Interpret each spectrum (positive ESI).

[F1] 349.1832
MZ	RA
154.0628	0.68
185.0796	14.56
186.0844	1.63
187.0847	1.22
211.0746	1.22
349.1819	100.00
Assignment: [M+Na]+ of C14H30O8: heptaethylene glycol, OCCOCCOCCOCCOCCOCCOCCO. This ion alone may not settle the call. Confidence 0.91. Retention 2.3 min.

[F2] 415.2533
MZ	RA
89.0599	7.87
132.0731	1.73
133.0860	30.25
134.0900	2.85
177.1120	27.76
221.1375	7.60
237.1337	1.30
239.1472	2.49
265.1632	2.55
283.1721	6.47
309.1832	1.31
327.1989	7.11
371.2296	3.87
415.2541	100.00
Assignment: Level 2: Nonaethylene glycol | C18H38O10 | [M+H]+ | OCCOCCOCCOCCOCCOCCOCCOCCOCCO. Retention 2.6 min.
Annotated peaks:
  89.0599: C4H9O2+ from *CCOCCO
  133.0860: C6H13O3+ from *CCOCCOCCO
  177.1120: C8H17O4+ from *CCOCCOCCOCCO
  221.1375: C10H21O5+ from *CCOCCOCCOCCOCCO
  239.1472: C10H23O6+ from *OCCOCCOCCOCCOCCO
  265.1632: C12H25O6+ from *CCOCCOCCOCCOCCOCCO
  327.1989: C14H31O8+ from *OCCOCCOCCOCCOCCOCCOCCO
  371.2296: C16H35O9+

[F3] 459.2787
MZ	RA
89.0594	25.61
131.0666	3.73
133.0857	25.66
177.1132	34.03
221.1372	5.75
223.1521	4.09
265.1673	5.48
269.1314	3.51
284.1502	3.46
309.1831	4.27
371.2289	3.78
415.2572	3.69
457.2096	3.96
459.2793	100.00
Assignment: Composition C20H43O11+; not identified further. Class: Organooxygen compounds. Possibly formed in the source. Confidence 0.99. Retention 2.6 min.
Annotated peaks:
  89.0594: C4H9O2+
  133.0857: C6H13O3+
  177.1132: C8H17O4+
  221.1372: C10H21O5+
  223.1521: C10H23O5+
  371.2289: C16H35O9+
  459.2793: C20H43O11+ (precursor)

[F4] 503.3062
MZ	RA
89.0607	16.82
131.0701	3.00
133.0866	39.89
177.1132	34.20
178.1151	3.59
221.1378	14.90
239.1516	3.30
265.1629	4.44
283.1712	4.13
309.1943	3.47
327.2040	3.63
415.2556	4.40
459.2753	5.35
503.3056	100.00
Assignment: Level 3: C22H46O12 | [M+H]+ | undecaethylene glycol or isomer | O(CCO)CCOCCOCCOCCOCCOCCOCCOCCOCCOCCO. Compound class: Organic oxygen compounds > Organooxygen compounds. Retention 2.8 min.
Annotated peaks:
  89.0607: C4H9O2+
  131.0701: C6H11O3+
  133.0866: C6H13O3+
  177.1132: C8H17O4+
  221.1378: C10H21O5+
  265.1629: C12H25O6+
  503.3056: C22H47O12+ (precursor)

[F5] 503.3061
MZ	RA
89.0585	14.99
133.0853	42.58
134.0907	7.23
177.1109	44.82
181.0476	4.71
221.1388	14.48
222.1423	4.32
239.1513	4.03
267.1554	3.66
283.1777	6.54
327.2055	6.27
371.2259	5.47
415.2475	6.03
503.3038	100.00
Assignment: [M+H]+ of C22H46O12: undecaethylene glycol, OCCOCCOCCOCCOCCOCCOCCOCCOCCOCCOCCO. Class: Organooxygen compounds. Confidence 0.91. Retention 2.8 min.
Chance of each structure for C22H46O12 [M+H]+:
  undecaethylene glycol, OCCOCCOCCOCCOCCOCCOCCOCCOCCOCCOCCO, p=91%
  none of these, p=9%
Annotated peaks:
  89.0585: C4H9O2+ from *CCOCCO
  133.0853: C6H13O3+ from *CCOCCOCCO
  177.1109: C8H17O4+ from *CCOCCOCCOCCO
  221.1388: C10H21O5+ from *CCOCCOCCOCCOCCO
  371.2259: C16H35O9+ from *OCCOCCOCCOCCOCCOCCOCCOCCO
  503.3038: C22H47O12+ (precursor)

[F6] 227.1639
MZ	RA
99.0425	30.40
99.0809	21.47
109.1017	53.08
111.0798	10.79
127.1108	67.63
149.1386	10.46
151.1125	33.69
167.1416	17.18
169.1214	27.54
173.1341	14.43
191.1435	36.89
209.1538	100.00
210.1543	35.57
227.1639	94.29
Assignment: Composition C13H23O3+; not identified further. Confidence 1.00. Retention 2.9 min.
Annotated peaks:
  99.0809: C6H11O+
  109.1017: C8H13+
  111.0798: C7H11O+
  127.1108: C8H15O+
  151.1125: C10H15O+
  167.1416: C11H19O+
  169.1214: C10H17O2+
  191.1435: C13H19O+
  209.1538: C13H21O2+
  227.1639: C13H23O3+ (precursor)

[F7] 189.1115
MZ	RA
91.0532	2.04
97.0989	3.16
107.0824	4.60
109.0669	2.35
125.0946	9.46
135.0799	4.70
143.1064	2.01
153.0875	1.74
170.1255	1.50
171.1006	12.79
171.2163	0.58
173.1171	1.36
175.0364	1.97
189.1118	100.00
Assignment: Level 3: C9H16O4 | [M+H]+ | Azelaic acid or isomer | C(CCCCC(=O)O)CCC(=O)O. Retention 3.1 min.
Annotated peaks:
  125.0946: C8H13O+
  135.0799: C9H11O+
  143.1064: C8H15O2+
  171.1006: C9H15O3+
  189.1118: C9H17O4+ (precursor)

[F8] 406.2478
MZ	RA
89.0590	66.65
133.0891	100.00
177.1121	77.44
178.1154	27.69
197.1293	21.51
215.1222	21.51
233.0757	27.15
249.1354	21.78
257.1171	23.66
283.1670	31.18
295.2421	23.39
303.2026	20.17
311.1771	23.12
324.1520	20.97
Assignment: Unassigned. Retention 3.2 min.

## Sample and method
Organism or sample type: Homo sapiens
Mass spectrometer: maXis
Preparation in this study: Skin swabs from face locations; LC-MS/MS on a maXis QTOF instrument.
Time: day 1, 24 hours after first use
Material: facial skin swab
Treatment: Colgate facial cleanser
Study: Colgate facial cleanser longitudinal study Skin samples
Keywords: Facial cleanser, skin, temporal
Accession: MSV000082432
